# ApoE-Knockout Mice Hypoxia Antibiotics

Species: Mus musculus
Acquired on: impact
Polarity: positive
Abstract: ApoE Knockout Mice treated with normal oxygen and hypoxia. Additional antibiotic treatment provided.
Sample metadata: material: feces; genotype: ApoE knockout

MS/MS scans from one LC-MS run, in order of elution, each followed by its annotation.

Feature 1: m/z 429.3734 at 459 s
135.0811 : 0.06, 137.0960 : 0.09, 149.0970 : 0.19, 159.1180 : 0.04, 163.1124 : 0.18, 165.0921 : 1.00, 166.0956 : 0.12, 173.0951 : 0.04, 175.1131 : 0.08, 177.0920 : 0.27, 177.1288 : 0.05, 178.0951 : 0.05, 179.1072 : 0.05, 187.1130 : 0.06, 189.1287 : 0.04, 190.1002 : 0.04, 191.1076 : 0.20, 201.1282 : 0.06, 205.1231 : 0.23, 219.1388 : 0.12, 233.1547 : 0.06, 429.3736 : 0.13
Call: The ion is C29H49O2+. Likely class: Prenol lipids. Confidence 0.99.
Peak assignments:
  135.0811: C9H11O+
  137.0960: C9H13O+
  149.0970: C10H13O+
  163.1124: C11H15O+
  165.0921: C10H13O2+
  175.1131: C12H15O+
  177.0920: C11H13O2+
  177.1288: C12H17O+
  179.1072: C11H15O2+
  187.1130: C13H15O+
  191.1076: C12H15O2+
  201.1282: C14H17O+
  205.1231: C13H17O2+
  219.1388: C14H19O2+
  233.1547: C15H21O2+ loss of C14H28
  429.3736: C29H49O2+ (precursor)
Structure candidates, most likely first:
  Cc1c(C)c2c(c(C)c1O)C=CC(C)(CCCC(C)CCCC(C)CCCC(C)C)O2 as [M+H]+, p=12%
  Tocopherylquinone, CC1=C(C)C(=O)C(CCC(C)(O)CCCC(C)CCCC(C)CCCC(C)C)=C(C)C1=O as [M+H-H2O]+, p=9%
  Cc1c(C)c2c(c(C)c1O)CCC(C)(CCCC(C)CCCC(C)CCCC(C)(C)O)O2 as [M+H-H2O]+, p=4%
  13-hydroxy-alpha-tocopherol, Cc1c(C)c2c(c(C)c1O)CCC(C)(CCCC(C)CCCC(C)CCCC(C)CO)O2 as [M+H-H2O]+, p=3%
  something else, p=72%

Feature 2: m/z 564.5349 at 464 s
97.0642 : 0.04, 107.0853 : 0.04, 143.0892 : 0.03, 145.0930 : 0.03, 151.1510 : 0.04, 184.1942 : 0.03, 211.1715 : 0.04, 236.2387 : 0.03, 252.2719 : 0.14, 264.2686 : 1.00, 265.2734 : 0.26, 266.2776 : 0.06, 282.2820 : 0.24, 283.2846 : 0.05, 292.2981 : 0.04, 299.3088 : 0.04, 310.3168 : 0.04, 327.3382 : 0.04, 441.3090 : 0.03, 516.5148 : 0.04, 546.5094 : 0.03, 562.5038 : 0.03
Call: Head-group and chain ions give ceramide: Cer 18:1;O2/18:1, C36H69NO3, [M+H]+. Double-bond positions are not determined.
Peak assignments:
  107.0853: C8H11+
  264.2686: C18H34N+

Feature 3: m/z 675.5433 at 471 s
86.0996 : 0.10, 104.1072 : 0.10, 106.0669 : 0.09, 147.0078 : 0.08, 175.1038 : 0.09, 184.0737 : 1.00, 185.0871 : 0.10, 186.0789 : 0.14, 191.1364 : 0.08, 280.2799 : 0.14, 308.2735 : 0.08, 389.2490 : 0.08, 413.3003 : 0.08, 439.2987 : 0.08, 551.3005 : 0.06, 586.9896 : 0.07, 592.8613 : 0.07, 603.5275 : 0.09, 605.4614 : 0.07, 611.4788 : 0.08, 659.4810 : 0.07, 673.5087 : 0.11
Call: Level 3: SM 32:1;O2 | C37H75N2O6P | [M+H]+. Sum composition; the individual chains are not resolved.
Peak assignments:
  104.1072: C5H14NO+
  184.0737: C5H15NO4P+
  603.5275: C34H72N2O4P+ loss of C3H4O2
  611.4788: C36H68O5P+ loss of CH8N2O

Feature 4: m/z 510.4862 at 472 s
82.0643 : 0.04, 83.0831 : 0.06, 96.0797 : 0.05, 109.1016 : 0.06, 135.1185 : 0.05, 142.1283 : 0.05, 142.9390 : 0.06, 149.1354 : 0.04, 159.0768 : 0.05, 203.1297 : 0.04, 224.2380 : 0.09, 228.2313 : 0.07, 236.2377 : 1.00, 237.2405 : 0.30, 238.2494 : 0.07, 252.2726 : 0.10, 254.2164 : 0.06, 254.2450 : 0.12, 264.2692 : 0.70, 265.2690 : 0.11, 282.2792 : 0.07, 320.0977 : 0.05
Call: Fragments are those of a ceramide. Mass fits Cer 32:1;O2, C32H63NO3, as [M+H]+.
Peak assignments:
  109.1016: C8H13+
  224.2380: C15H30N+
  236.2377: C16H30N+
  264.2692: C18H34N+
  282.2792: C18H36NO+

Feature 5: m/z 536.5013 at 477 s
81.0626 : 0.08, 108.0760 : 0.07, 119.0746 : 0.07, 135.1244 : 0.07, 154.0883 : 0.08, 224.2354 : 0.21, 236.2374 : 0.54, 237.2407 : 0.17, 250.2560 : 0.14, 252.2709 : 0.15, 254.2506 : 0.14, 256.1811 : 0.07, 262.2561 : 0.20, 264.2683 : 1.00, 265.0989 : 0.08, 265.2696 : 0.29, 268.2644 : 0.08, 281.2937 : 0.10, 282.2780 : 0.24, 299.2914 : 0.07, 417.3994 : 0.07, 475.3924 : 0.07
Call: Level 3: Cer 34:2;O2 | C34H65NO3 | [M+H]+.
Peak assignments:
  236.2374: C16H30N+
  252.2709: C17H34N+
  264.2683: C18H34N+
  268.2644: C17H34NO+
